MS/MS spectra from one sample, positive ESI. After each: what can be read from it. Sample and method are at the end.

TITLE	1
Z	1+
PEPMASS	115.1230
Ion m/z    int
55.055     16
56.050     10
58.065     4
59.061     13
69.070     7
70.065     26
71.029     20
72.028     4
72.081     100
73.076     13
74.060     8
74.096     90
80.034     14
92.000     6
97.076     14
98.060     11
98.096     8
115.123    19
Composition C6H15N2+; not identified further. Retention 62 s.
Assigned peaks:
m/z 115.123 C6H15N2+ precursor
m/z 98.096 C6H12N+ (loss of NH3)
m/z 74.096 C4H12N+ (loss of C2H3N)
m/z 73.076 C3H9N2+ (loss of C3H6)
m/z 72.081 C4H10N+ (loss of C2H5N)
m/z 70.065 C4H8N+ (loss of C2H7N)
m/z 69.070 C5H9+ (loss of CH6N2)
m/z 59.061 C2H7N2+ (loss of C4H8)
m/z 58.065 C3H8N+ (loss of C3H7N)
m/z 56.050 C3H6N+ (loss of C3H9N)
m/z 55.055 C4H7+ (loss of C2H8N2)

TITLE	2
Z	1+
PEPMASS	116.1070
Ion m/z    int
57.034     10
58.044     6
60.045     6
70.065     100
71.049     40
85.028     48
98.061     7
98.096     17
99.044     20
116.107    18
Composition C6H14NO+; not identified further. Retention 63 s.
Assigned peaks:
m/z 116.107 C6H14NO+ precursor
m/z 98.096 C6H12N+ (loss of H2O)
m/z 71.049 C4H7O+ (loss of C2H7N)
m/z 70.065 C4H8N+ (loss of C2H6O)
m/z 60.045 C2H6NO+ (loss of C4H8)
m/z 57.034 C3H5O+ (loss of C3H9N)

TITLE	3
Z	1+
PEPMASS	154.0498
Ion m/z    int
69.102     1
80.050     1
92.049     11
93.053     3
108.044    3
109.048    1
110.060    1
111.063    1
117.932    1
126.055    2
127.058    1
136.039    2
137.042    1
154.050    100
C7H8NO3+; most likely C7H7NO3 as [M+H]+. No structure assigned. Retention 64 s.
Ranked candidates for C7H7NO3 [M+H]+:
5-Aminosalicylic acid, Nc1ccc(O)c(C(=O)O)c1 (41%)
5-methyl-4-oxo-1H-pyridine-3-carboxylic acid, Cc1c[nH]cc(C(=O)O)c1=O (5%)
6-hydroxy-5-iminocyclohexa-1,3-diene-1-carboxylic acid, N=C1C=CC=C(C(=O)O)C1O (3%)
none of these (51%)
Assigned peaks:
m/z 154.050 C7H8NO3+ precursor
m/z 136.039 C7H6NO2+ (loss of H2O)
m/z 126.055 C6H8NO2+ (loss of CO)
m/z 110.060 C6H8NO+ (loss of CO2)
m/z 108.044 C6H6NO+ (loss of CH2O2)
m/z 92.049 C6H6N+ (loss of CH2O3)
m/z 80.050 C5H6N+ (loss of C2H2O3)

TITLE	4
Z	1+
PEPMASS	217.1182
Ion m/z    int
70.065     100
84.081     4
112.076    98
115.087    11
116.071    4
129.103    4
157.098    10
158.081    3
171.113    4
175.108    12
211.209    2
Putatively 2,5-Bis(acetylamino)pentanoic acid (C9H16N2O4, [M+H]+): CC(=O)NCCCC(NC(C)=O)C(=O)O. Retention 67 s.
Assigned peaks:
m/z 175.108 C7H15N2O3+ (loss of C2H2O)
m/z 171.113 C8H15N2O2+ (loss of CH2O2)
m/z 158.081 C7H12NO3+ (loss of C2H5NO)
m/z 157.098 C7H13N2O2+ (loss of C2H4O2)
m/z 129.103 C6H13N2O+ (loss of C3H4O3)
m/z 116.071 C5H10NO2+
m/z 115.087 C5H11N2O+
m/z 112.076 C6H10NO+
m/z 84.081 C5H10N+
m/z 70.065 C4H8N+

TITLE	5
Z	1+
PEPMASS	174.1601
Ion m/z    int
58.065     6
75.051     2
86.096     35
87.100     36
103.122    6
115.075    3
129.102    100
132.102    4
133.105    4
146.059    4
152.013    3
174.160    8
Composition C8H20N3O+; not identified further. Retention 67 s.
Assigned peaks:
m/z 174.160 C8H20N3O+ precursor
m/z 129.102 C6H13N2O+ (loss of C2H7N)
m/z 103.122 C5H15N2+ (loss of C3H5NO)
m/z 86.096 C5H12N+ (loss of C3H8N2O)
m/z 58.065 C3H8N+

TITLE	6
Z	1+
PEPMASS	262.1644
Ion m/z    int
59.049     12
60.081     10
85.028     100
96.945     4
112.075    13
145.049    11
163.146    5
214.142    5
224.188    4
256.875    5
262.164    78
acylcarnitine; CAR 5:0;O; C12H23NO5; [M+H]+. Retention 67 s.
Assigned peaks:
m/z 262.164 C12H24NO5+ precursor
m/z 145.049 C6H9O4+
m/z 112.075 C6H10NO+
m/z 85.028 C4H5O2+
m/z 60.081 C3H10N+
m/z 59.049 C3H7O+

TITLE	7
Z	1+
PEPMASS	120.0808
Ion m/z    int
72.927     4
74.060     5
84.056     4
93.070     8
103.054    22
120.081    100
Composition C8H10N+; not identified further. Retention 68 s.
Assigned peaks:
m/z 103.054 C8H7+ (loss of NH3)
m/z 93.070 C7H9+ (loss of HCN)

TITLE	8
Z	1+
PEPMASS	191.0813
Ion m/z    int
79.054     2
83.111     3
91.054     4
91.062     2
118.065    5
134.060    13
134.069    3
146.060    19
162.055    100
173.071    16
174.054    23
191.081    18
Composition C10H11N2O2+; not identified further. Retention 68 s.
Assigned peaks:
m/z 191.081 C10H11N2O2+ precursor
m/z 174.054 C10H8NO2+ (loss of NH3)
m/z 173.071 C10H9N2O+ (loss of H2O)
m/z 162.055 C9H8NO2+ (loss of CH3N)
m/z 146.060 C9H8NO+ (loss of CH3NO)
m/z 134.060 C8H8NO+ (loss of C2H3NO)
m/z 118.065 C8H8N+ (loss of C2H3NO2)
m/z 91.054 C7H7+

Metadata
Organism: Mus musculus
Mass spectrometer: Q Exactive
Study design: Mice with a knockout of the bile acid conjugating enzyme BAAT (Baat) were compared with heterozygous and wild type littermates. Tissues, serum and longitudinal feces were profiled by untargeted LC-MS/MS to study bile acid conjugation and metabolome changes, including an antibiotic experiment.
Sample: genotype: wild type; material: blood serum; extract: 70% methanol
Study: BAAT knockout mouse metabolome
